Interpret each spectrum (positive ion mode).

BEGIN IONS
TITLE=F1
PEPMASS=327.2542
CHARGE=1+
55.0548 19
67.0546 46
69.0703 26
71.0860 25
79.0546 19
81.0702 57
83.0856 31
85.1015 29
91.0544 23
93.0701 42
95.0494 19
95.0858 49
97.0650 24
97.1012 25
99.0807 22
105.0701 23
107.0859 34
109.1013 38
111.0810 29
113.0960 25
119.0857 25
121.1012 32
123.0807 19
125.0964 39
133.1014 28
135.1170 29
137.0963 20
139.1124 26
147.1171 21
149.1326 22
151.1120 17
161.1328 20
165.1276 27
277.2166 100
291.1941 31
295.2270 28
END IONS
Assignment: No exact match. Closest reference: FA 18:1;O methyl ester ([M+H-H2O]+ 295.2632), shifted by +31.9898 (+O2). That gives C19H35O4+. The link is tentative. Retention time: 574 s.

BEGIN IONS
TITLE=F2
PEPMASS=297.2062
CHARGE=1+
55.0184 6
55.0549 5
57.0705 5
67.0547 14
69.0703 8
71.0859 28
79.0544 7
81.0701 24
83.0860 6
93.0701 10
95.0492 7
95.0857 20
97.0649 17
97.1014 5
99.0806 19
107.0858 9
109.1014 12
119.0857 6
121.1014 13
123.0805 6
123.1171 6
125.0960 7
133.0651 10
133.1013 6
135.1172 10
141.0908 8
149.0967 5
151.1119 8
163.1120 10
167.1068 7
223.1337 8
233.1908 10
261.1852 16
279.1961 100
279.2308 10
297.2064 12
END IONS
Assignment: Peaks explained: 279.1961 C17H27O3+, 81.0701 C6H9+, 71.0859 C5H11+. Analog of FA 18:3;O; mass difference +1.9793, +O -CH2. Formula C17H28O4, [M+H]+. The scaffold is a hypothesis. Retention time: 575 s.

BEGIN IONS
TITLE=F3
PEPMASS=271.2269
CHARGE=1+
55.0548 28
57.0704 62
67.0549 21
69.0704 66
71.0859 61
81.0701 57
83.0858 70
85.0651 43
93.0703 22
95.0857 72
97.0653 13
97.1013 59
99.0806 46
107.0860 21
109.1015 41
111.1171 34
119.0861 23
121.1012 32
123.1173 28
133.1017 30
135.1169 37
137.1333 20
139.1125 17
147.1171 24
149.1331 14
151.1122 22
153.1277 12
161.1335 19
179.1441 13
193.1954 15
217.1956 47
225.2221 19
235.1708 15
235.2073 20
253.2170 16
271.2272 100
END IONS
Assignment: Peaks explained: 95.0857 C7H11+, 83.0858 C6H11+, 69.0704 C5H9+. Composition C16H31O3+; not identified further. Likely class: Fatty Acyls. Retention time: 576 s.

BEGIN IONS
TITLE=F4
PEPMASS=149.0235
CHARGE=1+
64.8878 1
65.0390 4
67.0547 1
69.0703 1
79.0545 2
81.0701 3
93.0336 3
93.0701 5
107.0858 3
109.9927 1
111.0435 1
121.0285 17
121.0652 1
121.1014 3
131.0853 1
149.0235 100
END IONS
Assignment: Fragments: 121.0285 C7H5O2+, 93.0336 C6H5O+, 65.0390 C5H5+. Composition C8H5O3+; not identified further. Retention time: 578 s.

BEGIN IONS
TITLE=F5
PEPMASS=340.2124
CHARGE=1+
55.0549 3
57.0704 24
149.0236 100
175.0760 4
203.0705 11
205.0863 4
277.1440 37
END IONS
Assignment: Main product ions: 277.1440 C16H21O4+, 149.0236 C8H5O3+, 57.0704 C4H9+. Ion C18H30NO5+, likely [M+NH4]+ of C18H26O5; structure open. Likely class: Benzene and substituted derivatives. Retention time: 578 s.

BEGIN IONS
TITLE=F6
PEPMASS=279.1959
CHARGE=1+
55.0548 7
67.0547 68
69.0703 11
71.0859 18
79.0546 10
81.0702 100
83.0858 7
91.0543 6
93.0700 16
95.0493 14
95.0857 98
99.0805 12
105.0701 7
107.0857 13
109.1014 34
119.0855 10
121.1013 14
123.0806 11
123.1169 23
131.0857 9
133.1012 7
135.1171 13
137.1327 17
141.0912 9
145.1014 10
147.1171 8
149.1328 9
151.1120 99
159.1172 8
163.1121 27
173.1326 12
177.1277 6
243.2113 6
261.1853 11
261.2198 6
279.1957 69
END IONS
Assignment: Fragment formulas: 151.1120 C10H15O+, 95.0857 C7H11+, 81.0702 C6H9+, 67.0547 C5H7+. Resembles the [M+H-H2O]+ spectrum of FA 17:2;O (m/z 265.2162); the precursor differs by +O -H2. Ion formula C17H27O3+. Reads as CH2 oxidized to a carbonyl. Treat the relationship as a lead only. May be an in-source fragment of F2. Retention time: 579 s.

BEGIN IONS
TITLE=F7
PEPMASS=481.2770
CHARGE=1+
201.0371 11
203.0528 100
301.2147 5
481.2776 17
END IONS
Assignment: Fragments: 301.2147 C18H30NaO2+, 203.0528 C6H12NaO6+, 201.0371 C6H10NaO6+. Ion C24H42NaO8+, likely [M+Na]+ of C24H42O8; structure open. Retention time: 580 s.

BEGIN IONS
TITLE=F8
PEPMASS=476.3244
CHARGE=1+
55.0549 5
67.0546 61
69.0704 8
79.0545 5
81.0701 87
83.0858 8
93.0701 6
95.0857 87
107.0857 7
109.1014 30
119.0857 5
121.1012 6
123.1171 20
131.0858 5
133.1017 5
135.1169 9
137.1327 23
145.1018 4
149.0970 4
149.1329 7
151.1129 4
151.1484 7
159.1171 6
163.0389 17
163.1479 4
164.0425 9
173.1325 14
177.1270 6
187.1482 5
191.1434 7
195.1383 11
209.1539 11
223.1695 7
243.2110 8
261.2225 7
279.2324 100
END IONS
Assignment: Fragments: 279.2324 C18H31O2+, 95.0857 C7H11+. Ion C24H46NO8+, likely [M+NH4]+ of C24H42O8; structure open. Retention time: 580 s.

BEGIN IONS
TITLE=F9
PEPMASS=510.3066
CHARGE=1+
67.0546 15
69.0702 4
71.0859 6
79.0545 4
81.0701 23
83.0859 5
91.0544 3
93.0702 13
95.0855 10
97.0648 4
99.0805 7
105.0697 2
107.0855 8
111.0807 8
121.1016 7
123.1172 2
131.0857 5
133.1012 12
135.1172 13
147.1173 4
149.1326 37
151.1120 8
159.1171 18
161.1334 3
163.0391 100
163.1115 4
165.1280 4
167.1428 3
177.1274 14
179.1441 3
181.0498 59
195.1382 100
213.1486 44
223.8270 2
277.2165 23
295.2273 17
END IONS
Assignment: Main product ions: 277.2165 C18H29O2+, 213.1486 C12H21O3+, 195.1382 C12H19O2+, 181.0498 C9H9O4+, 163.0391 C9H7O3+, 149.1326 C11H17+. Ion C27H44NO8+, likely [M+NH4]+ of C27H40O8; structure open. Retention time: 588 s.

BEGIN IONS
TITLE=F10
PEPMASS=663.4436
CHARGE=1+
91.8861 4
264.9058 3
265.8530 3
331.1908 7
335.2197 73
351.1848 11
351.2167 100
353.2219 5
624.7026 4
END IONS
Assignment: No confident match or formula. Retention time: 592 s.

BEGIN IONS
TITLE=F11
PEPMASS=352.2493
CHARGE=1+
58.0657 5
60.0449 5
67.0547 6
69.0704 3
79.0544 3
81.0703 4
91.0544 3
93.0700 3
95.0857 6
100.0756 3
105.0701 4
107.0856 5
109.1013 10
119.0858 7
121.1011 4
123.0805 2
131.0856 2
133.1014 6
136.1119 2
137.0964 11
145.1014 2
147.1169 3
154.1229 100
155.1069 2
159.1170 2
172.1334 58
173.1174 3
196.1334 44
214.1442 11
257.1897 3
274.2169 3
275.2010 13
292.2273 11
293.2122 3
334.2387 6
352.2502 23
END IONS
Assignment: Fragments: 196.1334 C11H18NO2+, 172.1334 C9H18NO2+, 154.1229 C9H16NO+. Formula only (level 4): ion C20H34NO4+; adduct uncertain. Retention time: 598 s.

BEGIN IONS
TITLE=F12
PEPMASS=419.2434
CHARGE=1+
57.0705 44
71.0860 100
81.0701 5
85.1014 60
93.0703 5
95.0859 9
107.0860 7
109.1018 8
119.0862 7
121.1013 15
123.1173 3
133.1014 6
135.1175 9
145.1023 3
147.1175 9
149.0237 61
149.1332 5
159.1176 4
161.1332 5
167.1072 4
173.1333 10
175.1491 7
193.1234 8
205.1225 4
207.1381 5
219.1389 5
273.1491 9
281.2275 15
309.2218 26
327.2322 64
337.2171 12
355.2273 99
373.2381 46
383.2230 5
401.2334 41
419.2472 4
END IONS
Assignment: Main product ions: 355.2273 C23H31O3+, 327.2322 C22H31O2+, 71.0860 C5H11+. Composition C24H35O6+; not identified further. Retention time: 609 s.

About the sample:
Mass spectrometer: Q Exactive
Material: Tomato
Method: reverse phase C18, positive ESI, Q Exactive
Extract: methanol-water 1:1
Data set: Burger ingredients common human diet
Tags: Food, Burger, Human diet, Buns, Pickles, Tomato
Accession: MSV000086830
